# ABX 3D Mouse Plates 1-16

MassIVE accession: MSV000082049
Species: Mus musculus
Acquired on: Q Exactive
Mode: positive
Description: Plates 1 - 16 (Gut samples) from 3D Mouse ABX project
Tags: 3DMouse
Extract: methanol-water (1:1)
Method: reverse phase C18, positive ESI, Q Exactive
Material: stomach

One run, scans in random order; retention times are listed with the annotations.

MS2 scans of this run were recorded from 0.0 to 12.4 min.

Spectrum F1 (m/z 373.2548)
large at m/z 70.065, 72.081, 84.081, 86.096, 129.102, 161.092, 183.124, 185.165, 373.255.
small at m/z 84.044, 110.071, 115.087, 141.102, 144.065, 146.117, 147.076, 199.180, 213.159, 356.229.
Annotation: Formula only (level 4): C16H32N6O4, [M+H]+. tR 1.1 min.
Peak formulas, by exact mass: 373.255 C16H33N6O4+ (precursor) | 356.229 C16H30N5O4+ (loss of NH3) | 213.159 C11H21N2O2+ | 199.180 C11H23N2O+ | 185.165 C10H21N2O+ | 183.124 C8H15N4O+ | 161.092 C6H13N2O3+ | 147.076 C5H11N2O3+ | 146.117 C7H16NO2+ | 144.065 C6H10NO3+ | 141.102 C7H13N2O+ | 129.102 C6H13N2O+ | 115.087 C5H11N2O+ | 110.071 C5H8N3+ | 86.096 C5H12N+ | 84.081 C5H10N+ | 84.044 C4H6NO+ | 72.081 C4H10N+ | 70.065 C4H8N+

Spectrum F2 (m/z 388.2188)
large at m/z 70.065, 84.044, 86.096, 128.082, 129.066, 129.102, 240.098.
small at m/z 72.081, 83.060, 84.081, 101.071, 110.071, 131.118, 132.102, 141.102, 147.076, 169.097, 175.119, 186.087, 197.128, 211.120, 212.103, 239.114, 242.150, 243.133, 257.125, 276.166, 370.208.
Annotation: Ion C16H30N5O6+, likely [M+H]+ of C16H29N5O6; structure open. Confidence 0.93. tR 0.4 min.
Candidates for C16H29N5O6 [M+H]+, with the chance of each: Gln-Gln-Leu, CC(C)CC(NC(=O)C(CCC(N)=O)NC(=O)C(N)CCC(N)=O)C(=O)O 0.28 | Gln-Gln-Ile, CCC(C)C(NC(=O)C(CCC(N)=O)NC(=O)C(N)CCC(N)=O)C(=O)O 0.15 | something else 0.57
Peak formulas, by exact mass: 370.208 C16H28N5O5+ (loss of H2O) | 276.166 C10H22N5O4+ | 257.125 C10H17N4O4+ | 243.133 C11H19N2O4+ | 242.150 C11H20N3O3+ | 240.098 C10H14N3O4+ | 239.114 C10H15N4O3+ | 212.103 C9H14N3O3+ | 211.120 C9H15N4O2+ | 197.128 C10H17N2O2+ | 186.087 C7H12N3O3+ | 175.119 C6H15N4O2+ | 169.097 C8H13N2O2+ | 147.076 C5H11N2O3+ | 141.102 C7H13N2O+ | 132.102 C6H14NO2+ | 131.118 C6H15N2O+ | 129.102 C6H13N2O+ | 129.066 C5H9N2O2+ | 128.082 C5H10N3O+ | 110.071 C5H8N3+ | 101.071 C4H9N2O+ | 86.096 C5H12N+ | 84.081 C5H10N+ | 84.044 C4H6NO+ | 83.060 C4H7N2+ | 72.081 C4H10N+ | 70.065 C4H8N+

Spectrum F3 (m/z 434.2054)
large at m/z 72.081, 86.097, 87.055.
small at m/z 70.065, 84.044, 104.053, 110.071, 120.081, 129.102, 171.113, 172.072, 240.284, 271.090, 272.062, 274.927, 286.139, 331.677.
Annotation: Ion C17H32N5O6S+, likely [M+H]+ of C17H31N5O6S; structure open. Likely class: Polypeptides. Confidence 0.96. tR 0.9 min.
Candidates for C17H31N5O6S [M+H]+, with the chance of each: CSCCC(NC(=O)C(CC(N)=O)NC(=O)CNC(=O)C(N)CC(C)C)C(=O)O (in silico) 0.08 | CCC(C)C(N)C(=O)NCC(=O)NC(CC(N)=O)C(=O)NC(CCSC)C(=O)O (in silico) 0.03 | something else 0.89
Peak formulas, by exact mass: 286.139 C12H20N3O5+ | 272.062 C8H10N5O6+ | 271.090 C15H15N2OS+ | 172.072 C6H10N3O3+ | 171.113 C8H15N2O2+ | 129.102 C6H13N2O+ | 120.081 C8H10N+ | 110.071 C5H8N3+ | 104.053 C4H10NS+ | 87.055 C3H7N2O+ | 86.097 C5H12N+ | 84.044 C4H6NO+ | 72.081 C4H10N+ | 70.065 C4H8N+

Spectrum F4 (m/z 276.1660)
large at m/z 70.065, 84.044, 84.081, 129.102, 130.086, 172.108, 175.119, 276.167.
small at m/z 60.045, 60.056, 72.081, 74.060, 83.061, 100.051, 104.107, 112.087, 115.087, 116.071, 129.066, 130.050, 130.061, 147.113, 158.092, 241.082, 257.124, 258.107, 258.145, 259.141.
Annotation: Ion C10H22N5O4+, likely [M+H]+ of C10H21N5O4; structure open. Likely class: Carboxylic acids and derivatives. Confidence 0.98. tR 0.2 min.
Candidates for C10H21N5O4 [M+H]+, with the chance of each: CC(O)C(N)C(=O)NC(CCCN=C(N)N)C(=O)O 0.41 | Arginylthreonine, CC(O)C(NC(=O)C(N)CCCNC(=N)N)C(=O)O 0.14 | something else 0.45
Peak formulas, by exact mass: 276.167 C10H22N5O4+ (precursor) | 175.119 C6H15N4O2+ | 172.108 C7H14N3O2+ | 158.092 C6H12N3O2+ | 147.113 C6H15N2O2+ | 130.086 C6H12NO2+ | 130.061 C4H8N3O2+ | 130.050 C5H8NO3+ | 129.102 C6H13N2O+ | 129.066 C5H9N2O2+ | 116.071 C5H10NO2+ | 115.087 C5H11N2O+ | 112.087 C5H10N3+ | 104.107 C5H14NO+ | 100.051 C3H6N3O+ | 84.081 C5H10N+ | 84.044 C4H6NO+ | 83.061 C4H7N2+ | 74.060 C3H8NO+ | 72.081 C4H10N+ | 70.065 C4H8N+ | 60.045 C2H6NO+

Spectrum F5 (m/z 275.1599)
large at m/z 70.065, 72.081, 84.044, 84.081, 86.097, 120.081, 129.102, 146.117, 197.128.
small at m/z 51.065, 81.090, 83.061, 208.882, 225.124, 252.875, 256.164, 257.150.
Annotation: Ion C12H23N2O5+, likely [M+H]+ of C12H22N2O5; structure open. Likely class: Carboxylic acids and derivatives. Confidence 0.95. tR 2.1 min.
Candidates for C12H22N2O5 [M+H]+, with the chance of each: COC(=O)C(CC(C)C)NC(=O)C(N)CCC(=O)O (in silico) 0.18 | something else 0.82
Peak formulas, by exact mass: 257.150 C12H21N2O4+ (loss of H2O) | 225.124 C11H17N2O3+ (loss of CH6O2) | 197.128 C10H17N2O2+ (loss of C2H6O3) | 146.117 C7H16NO2+ | 129.102 C6H13N2O+ | 120.081 C8H10N+ | 86.097 C5H12N+ | 84.081 C5H10N+ | 84.044 C4H6NO+ | 83.061 C4H7N2+ | 72.081 C4H10N+ | 70.065 C4H8N+

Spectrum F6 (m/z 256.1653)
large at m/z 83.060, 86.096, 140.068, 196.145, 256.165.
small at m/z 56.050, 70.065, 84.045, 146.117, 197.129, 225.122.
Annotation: Best ion formula, uncertain: C12H22N3O3+. This ion alone may not settle the call. Confidence 0.70. tR 1.6 min.
Peak formulas, by exact mass: 256.165 C12H22N3O3+ (precursor) | 197.129 C10H17N2O2+ (loss of C2H5NO) | 196.145 C10H18N3O+ (loss of C2H4O2) | 146.117 C7H16NO2+ | 86.096 C5H12N+ | 84.045 C4H6NO+ | 83.060 C4H7N2+

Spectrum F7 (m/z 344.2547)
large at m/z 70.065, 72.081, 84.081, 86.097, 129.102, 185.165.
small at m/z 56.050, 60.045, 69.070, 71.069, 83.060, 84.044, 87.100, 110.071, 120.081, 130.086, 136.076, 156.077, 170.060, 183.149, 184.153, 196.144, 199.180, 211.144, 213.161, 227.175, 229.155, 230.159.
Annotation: Ion C17H34N3O4+, likely [M+H]+ of C17H33N3O4; structure open. Confidence 0.93. tR 2.8 min.
Peak formulas, by exact mass: 213.161 C11H21N2O2+ | 199.180 C11H23N2O+ | 196.144 C10H18N3O+ | 185.165 C10H21N2O+ | 183.149 C10H19N2O+ | 170.060 C11H8NO+ | 156.077 C6H10N3O2+ | 136.076 C8H10NO+ | 129.102 C6H13N2O+ | 120.081 C8H10N+ | 110.071 C5H8N3+ | 86.097 C5H12N+ | 84.081 C5H10N+ | 84.044 C4H6NO+ | 83.060 C4H7N2+ | 72.081 C4H10N+ | 70.065 C4H8N+
